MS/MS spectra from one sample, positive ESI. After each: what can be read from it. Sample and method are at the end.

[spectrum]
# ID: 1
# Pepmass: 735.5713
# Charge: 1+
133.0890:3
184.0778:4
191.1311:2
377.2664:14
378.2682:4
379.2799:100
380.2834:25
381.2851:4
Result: Composition C42H80NaO8+; not identified further. tR 503 s.
Fragment ions: 379.2799 C21H40NaO4+

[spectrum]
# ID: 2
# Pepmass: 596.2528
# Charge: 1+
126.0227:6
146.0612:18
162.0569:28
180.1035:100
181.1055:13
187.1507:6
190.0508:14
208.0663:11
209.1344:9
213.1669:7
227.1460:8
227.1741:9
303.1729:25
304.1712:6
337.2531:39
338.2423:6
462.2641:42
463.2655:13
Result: Likely formula C26H45NO10S2 ([M+H]+, ion C26H46NO10S2+). tR 357 s.
Structure candidates for C26H45NO10S2 [M+H]+, most likely first: 3-Sulfocholyltaurine, CC(CCC(=O)NCCS(=O)(=O)O)C1CCC2C3C(O)CC4CC(OS(=O)(=O)O)CCC4(C)C3CC(O)C12C: 34% | CC(CCC(=O)NCCS(=O)(=O)O)C1CCC2C3C(OS(=O)(=O)O)CC4CC(O)CCC4(C)C3CC(O)C12C: 6% | not listed: 60%
Fragment ions: 126.0227 C2H8NO3S+ | 146.0612 C9H8NO+ | 180.1035 C10H14NO2+ | 187.1507 C11H23S+ | 190.0508 C10H8NO3+ | 209.1344 C16H17+ | 213.1669 C13H25S+ | 227.1460 C13H23OS+ | 303.1729 C22H23O+ | 337.2531 C24H33O+

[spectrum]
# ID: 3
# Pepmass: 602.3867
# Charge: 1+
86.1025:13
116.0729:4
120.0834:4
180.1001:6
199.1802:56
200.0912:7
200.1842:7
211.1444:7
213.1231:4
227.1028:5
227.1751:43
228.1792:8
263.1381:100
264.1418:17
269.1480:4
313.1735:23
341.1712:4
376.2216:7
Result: Likely formula C32H51N5O6 ([M+H]+, ion C32H52N5O6+). Likely class: Polypeptides. tR 275 s.
Structure candidates for C32H51N5O6 [M+H]+, most likely first: CCC(C)C(N)C(=O)NC(C(=O)NC(C(=O)N1CCCC1C(=O)NC(Cc1ccccc1)C(=O)O)C(C)CC)C(C)CC (in silico): 11% | not listed: 89%
Fragment ions: 199.1802 C11H23N2O+ | 200.0912 C9H14NO4+ | 211.1444 C11H19N2O2+ | 227.1028 C10H15N2O4+ | 227.1751 C12H23N2O2+ | 313.1735 C13H23N5O4+• | 341.1712 C16H25N2O6+

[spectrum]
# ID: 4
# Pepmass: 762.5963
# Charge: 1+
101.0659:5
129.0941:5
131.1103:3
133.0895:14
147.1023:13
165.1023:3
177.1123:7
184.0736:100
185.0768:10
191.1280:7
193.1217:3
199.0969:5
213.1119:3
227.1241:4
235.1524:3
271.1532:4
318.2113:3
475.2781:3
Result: Level 3: PC 34:0 | C42H84NO8P | [M+H]+. tR 524 s.
Fragment ions: 133.0895 C9H11N+• | 147.1023 C7H15O3+ | 184.0736 C5H15NO4P+ | 191.1280 C9H19O4+ | 199.0969 C10H15O4+

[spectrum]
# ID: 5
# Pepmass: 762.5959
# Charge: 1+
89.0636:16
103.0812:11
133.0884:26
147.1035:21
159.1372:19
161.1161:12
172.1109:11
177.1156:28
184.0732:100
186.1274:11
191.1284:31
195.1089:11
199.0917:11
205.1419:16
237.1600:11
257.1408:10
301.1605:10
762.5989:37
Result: Level 3: PC 34:0 | C42H84NO8P | [M+H]+. tR 557 s.
Fragment ions: 147.1035 C10H13N+• | 159.1372 C9H19O2+ | 177.1156 C11H15NO+• | 184.0732 C5H15NO4P+ | 186.1274 C13H16N+ | 191.1284 C9H19O4+ | 237.1600 C11H26O3P+ | 762.5989 precursor

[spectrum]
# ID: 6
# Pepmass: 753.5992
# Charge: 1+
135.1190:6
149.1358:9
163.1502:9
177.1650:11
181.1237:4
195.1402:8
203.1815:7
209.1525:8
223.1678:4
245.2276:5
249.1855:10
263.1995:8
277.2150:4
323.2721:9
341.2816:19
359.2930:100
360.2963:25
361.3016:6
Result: Composition C48H81O6+; not identified further. Likely class: Steroids and steroid derivatives. tR 433 s.
Fragment ions: 177.1650 C13H21+ | 181.1237 C11H17O2+ | 209.1525 C13H21O2+ | 245.2276 C18H29+ | 249.1855 C16H25O2+ | 263.1995 C17H27O2+ | 277.2150 C18H29O2+ | 323.2721 C24H35+ | 359.2930 C24H39O2+

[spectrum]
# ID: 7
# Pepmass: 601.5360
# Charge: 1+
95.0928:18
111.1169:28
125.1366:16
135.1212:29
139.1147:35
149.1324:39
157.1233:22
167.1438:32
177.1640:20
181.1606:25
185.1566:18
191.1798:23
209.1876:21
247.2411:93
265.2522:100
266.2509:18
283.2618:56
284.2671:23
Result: Composition C36H73O6+; not identified further. tR 446 s.
Fragment ions: 111.1169 C8H15+ | 149.1324 C11H17+ | 157.1233 C9H17O2+ | 167.1438 C11H19O+ | 177.1640 C13H21+ | 191.1798 C14H23+ | 247.2411 C18H31+ | 265.2522 C18H33O+ | 283.2618 C18H35O2+

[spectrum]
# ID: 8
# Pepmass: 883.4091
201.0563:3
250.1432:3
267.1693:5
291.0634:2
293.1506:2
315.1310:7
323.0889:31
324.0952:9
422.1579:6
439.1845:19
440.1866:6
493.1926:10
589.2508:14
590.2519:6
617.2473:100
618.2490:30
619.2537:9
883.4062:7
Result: Not annotated. tR 267 s.

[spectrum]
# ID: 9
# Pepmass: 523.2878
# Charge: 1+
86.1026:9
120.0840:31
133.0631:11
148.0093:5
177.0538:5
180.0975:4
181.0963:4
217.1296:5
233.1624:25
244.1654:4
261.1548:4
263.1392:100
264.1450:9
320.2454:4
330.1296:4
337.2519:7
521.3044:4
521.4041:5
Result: Likely formula C29H38N4O5 ([M+H]+, ion C29H39N4O5+). tR 258 s.
Structure candidates for C29H38N4O5 [M+H]+, most likely first: CCC(C)C(NC(=O)C(N)Cc1ccccc1)C(=O)N1CCCC1C(=O)NC(Cc1ccccc1)C(=O)O (in silico): 10% | CC(C)CC(NC(=O)C(N)Cc1ccccc1)C(=O)N1CCCC1C(=O)NC(Cc1ccccc1)C(=O)O (in silico): 9% | not listed: 81%
Fragment ions: 133.0631 C7H7N3+• | 180.0975 C5H14N3O4+ | 181.0963 C9H13N2O2+ | 217.1296 C8H17N4O3+ | 244.1654 C11H22N3O3+ | 263.1392 C14H19N2O3+ | 337.2519 C24H33O+ loss of C5H6N4O4

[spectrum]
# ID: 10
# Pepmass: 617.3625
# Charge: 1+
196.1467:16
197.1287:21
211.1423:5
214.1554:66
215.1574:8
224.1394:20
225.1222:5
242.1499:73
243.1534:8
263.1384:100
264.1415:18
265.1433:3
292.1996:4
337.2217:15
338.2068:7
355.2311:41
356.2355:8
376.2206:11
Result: Likely formula C31H48N6O7 ([M+H]+, ion C31H49N6O7+). Likely class: Polypeptides. tR 257 s.
Fragment ions: 197.1287 C10H17N2O2+ | 214.1554 C10H20N3O2+ | 224.1394 C11H18N3O2+ | 242.1499 C11H20N3O3+ | 263.1384 C14H19N2O3+ | 292.1996 C11H26N5O4+ | 338.2068 C17H28N3O4+ | 355.2311 C12H31N6O6+ | 376.2206 C15H30N5O6+

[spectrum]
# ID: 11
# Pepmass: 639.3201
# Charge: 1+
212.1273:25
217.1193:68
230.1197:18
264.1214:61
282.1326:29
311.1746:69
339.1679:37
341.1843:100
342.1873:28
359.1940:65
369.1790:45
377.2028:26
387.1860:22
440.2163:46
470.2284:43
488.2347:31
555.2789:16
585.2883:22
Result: Likely formula C30H46N4O11 ([M+H]+, ion C30H47N4O11+). tR 201 s.
Structure candidates for C30H46N4O11 [M+H]+, most likely first: CC(C)CC(NC(=O)C(Cc1ccccc1)NCC(=O)C(O)C(O)C(O)CO)C(=O)NC(C(=O)N1CCCC1C(=O)O)C(C)O (in silico): 15% | not listed: 85%
Fragment ions: 217.1193 C9H17N2O4+ | 230.1197 C14H16NO2+ | 311.1746 C19H23N2O2+ | 377.2028 C15H29N4O7+

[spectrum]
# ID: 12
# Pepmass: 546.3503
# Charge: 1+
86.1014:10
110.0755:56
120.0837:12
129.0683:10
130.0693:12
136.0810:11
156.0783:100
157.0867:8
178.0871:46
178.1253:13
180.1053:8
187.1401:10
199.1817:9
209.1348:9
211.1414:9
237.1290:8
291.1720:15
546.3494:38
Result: Composition C30H48N3O6+; not identified further. tR 251 s.
Fragment ions: 157.0867 C8H13O3+ | 178.0871 C10H12NO2+ | 199.1817 C11H23N2O+ | 237.1290 C17H17O+ | 291.1720 C16H23N2O3+ | 546.3494 precursor

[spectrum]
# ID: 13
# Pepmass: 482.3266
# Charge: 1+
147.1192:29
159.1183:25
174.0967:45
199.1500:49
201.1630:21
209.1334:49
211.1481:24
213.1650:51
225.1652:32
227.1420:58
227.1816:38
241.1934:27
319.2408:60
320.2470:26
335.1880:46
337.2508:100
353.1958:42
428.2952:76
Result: Composition C27H48NO4S+; not identified further. tR 331 s.
Fragment ions: 147.1192 C8H19S+ | 159.1183 C12H15+ | 199.1500 C15H19+ | 201.1630 C15H21+ | 209.1334 C16H17+ | 211.1481 C16H19+ | 213.1650 C16H21+ | 225.1652 C17H21+ | 227.1420 C16H19O+ | 319.2408 C24H31+ loss of C3H17NO4S | 337.2508 C24H33O+ loss of C3H15NO3S

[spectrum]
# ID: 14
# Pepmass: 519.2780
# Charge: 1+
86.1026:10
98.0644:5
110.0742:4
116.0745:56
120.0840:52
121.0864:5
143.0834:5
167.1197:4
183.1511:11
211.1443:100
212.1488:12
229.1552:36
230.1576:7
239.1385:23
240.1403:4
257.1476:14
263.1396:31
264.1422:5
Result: Composition C26H39N4O7+; not identified further. tR 216 s.
Fragment ions: 211.1443 C11H19N2O2+ | 229.1552 C11H21N2O3+ | 239.1385 C12H19N2O3+ | 257.1476 C7H21N4O6+ | 263.1396 C14H19N2O3+

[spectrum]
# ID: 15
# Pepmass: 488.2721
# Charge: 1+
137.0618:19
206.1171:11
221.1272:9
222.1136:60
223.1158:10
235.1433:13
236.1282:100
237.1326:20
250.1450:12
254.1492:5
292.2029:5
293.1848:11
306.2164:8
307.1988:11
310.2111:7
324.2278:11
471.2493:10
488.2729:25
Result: Composition C26H38N3O6+; not identified further. tR 200 s.
Fragment ions: 206.1171 C12H16NO2+ | 221.1272 C12H17N2O2+ | 222.1136 C12H16NO3+ | 235.1433 C13H19N2O2+ | 236.1282 C13H18NO3+ | 250.1450 C14H20NO3+ | 254.1492 C12H20N3O3+ | 292.2029 C16H26N3O2+ loss of C10H12O4 | 293.1848 C16H25N2O3+ loss of C10H13NO3 | 306.2164 C17H28N3O2+ loss of C9H10O4 | 310.2111 C16H28N3O3+ loss of C10H10O3 | 324.2278 C17H30N3O3+ loss of C9H8O3 | 471.2493 C26H35N2O6+ loss of NH3 | 488.2729 precursor

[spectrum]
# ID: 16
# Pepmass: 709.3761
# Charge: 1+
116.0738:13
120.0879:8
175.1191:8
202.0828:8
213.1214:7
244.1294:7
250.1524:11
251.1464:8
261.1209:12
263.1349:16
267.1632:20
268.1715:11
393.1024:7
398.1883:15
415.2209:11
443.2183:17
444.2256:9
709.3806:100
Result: C40H47F2N8O2+ fits the precursor and fragments; [M+H]+ of C40H46F2N8O2. Structure not assigned. tR 235 s.
Fragment ions: 175.1191 C6H15N4O2+ | 202.0828 C8H8N7+ | 244.1294 C11H14N7+ | 251.1464 C15H20FO2+ | 444.2256 C28H28F2N3+ | 709.3806 precursor

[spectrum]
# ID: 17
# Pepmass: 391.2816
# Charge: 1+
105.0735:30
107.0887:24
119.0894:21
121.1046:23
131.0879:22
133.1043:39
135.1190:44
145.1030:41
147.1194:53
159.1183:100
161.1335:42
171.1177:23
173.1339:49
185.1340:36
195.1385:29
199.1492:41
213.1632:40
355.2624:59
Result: Composition C24H39O4+; not identified further. tR 298 s.
Fragment ions: 159.1183 C12H15+ | 161.1335 C12H17+ | 171.1177 C13H15+ | 173.1339 C13H17+ | 185.1340 C14H17+ | 195.1385 C12H19O2+ loss of C12H20O2 | 199.1492 C15H19+ loss of C9H20O4 | 213.1632 C16H21+ loss of C8H18O4 | 355.2624 C24H35O2+ loss of 2 H2O

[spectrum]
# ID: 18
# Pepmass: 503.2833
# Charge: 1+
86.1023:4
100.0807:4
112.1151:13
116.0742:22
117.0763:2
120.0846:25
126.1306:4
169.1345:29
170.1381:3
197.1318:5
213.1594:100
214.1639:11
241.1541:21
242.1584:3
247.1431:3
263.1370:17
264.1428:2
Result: Composition C26H39N4O6+; not identified further. tR 250 s.
Fragment ions: 169.1345 C9H17N2O+ | 197.1318 C15H17+ | 213.1594 C11H21N2O2+ | 241.1541 C12H21N2O3+

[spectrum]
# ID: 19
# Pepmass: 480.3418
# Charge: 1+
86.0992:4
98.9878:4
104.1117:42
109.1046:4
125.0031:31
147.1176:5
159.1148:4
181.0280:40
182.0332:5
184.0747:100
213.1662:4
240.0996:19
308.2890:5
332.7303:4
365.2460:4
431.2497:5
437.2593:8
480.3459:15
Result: Likely formula C24H50NO6P ([M+H]+, ion C24H51NO6P+). tR 406 s.
Fragment ions: 147.1176 C11H15+ | 240.0996 C8H19NO5P+ | 480.3459 precursor

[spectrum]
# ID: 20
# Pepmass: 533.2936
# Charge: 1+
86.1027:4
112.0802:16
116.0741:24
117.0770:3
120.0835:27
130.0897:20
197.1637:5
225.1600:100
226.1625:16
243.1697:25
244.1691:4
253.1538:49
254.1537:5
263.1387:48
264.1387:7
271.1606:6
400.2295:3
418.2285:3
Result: Likely formula C27H40N4O7 ([M+H]+, ion C27H41N4O7+). tR 219 s.
Fragment ions: 197.1637 C11H21N2O+ | 225.1600 C12H21N2O2+ | 243.1697 C12H23N2O3+ | 253.1538 C13H21N2O3+ | 254.1537 C17H20NO+ | 263.1387 C14H19N2O3+ | 264.1387 C18H18NO+ | 271.1606 C8H23N4O6+

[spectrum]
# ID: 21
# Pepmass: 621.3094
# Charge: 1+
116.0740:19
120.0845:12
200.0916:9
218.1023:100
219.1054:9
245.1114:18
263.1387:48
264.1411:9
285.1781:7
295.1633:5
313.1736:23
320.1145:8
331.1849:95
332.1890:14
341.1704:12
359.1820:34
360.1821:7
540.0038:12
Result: Likely formula C30H44N4O10 ([M+H]+, ion C30H45N4O10+). tR 236 s.
Fragment ions: 200.0916 C9H14NO4+ | 218.1023 C9H16NO5+ | 245.1114 C5H17N4O7+ | 263.1387 C14H19N2O3+ | 285.1781 C9H25N4O6+ | 320.1145 C16H18NO6+ | 341.1704 C16H25N2O6+ | 359.1820 C16H27N2O7+ | 360.1821 C20H26NO5+

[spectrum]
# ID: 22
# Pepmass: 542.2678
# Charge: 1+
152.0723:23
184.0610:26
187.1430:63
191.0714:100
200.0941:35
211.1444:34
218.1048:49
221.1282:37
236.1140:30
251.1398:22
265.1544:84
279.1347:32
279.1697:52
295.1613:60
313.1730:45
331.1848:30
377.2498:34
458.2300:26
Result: Likely formula C25H39N3O10 ([M+H]+, ion C25H40N3O10+). Likely class: Carboxylic acids and derivatives. tR 205 s.
Structure candidates for C25H39N3O10 [M+H]+, most likely first: CC(C)CC(NC(=O)C(NCC(=O)C(O)C(O)C(O)CO)C(C)O)C(=O)NC(Cc1ccccc1)C(=O)O (in silico): 18% | CCC(C)C(NC(=O)C(NCC(=O)C(O)C(O)C(O)CO)C(C)O)C(=O)NC(Cc1ccccc1)C(=O)O (in silico): 3% | not listed: 79%
Fragment ions: 184.0610 C8H10NO4+ | 187.1430 C9H19N2O2+ | 191.0714 C11H11O3+ | 200.0941 C12H12N2O+• | 211.1444 C11H19N2O2+ | 218.1048 C12H14N2O2+• | 221.1282 C12H17N2O2+ | 236.1140 C9H18NO6+ | 251.1398 C13H19N2O3+ | 265.1544 C14H21N2O3+ | 279.1347 C14H19N2O4+ | 279.1697 C15H23N2O3+ | 331.1848 C15H27N2O6+ | 458.2300 C24H32N3O6+ loss of CH8O4

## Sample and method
Species: Mus musculus
Acquired on: maXis 4G
Preparation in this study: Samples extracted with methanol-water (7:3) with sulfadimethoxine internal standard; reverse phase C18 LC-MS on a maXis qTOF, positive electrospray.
Treatment: phenylalanocholic, leucocholic and tyrosocholic acid gavage
Extract: methanol-water (7:3)
Time: time point 1
Material: feces
Title: Bile acids gavage experiment
Repository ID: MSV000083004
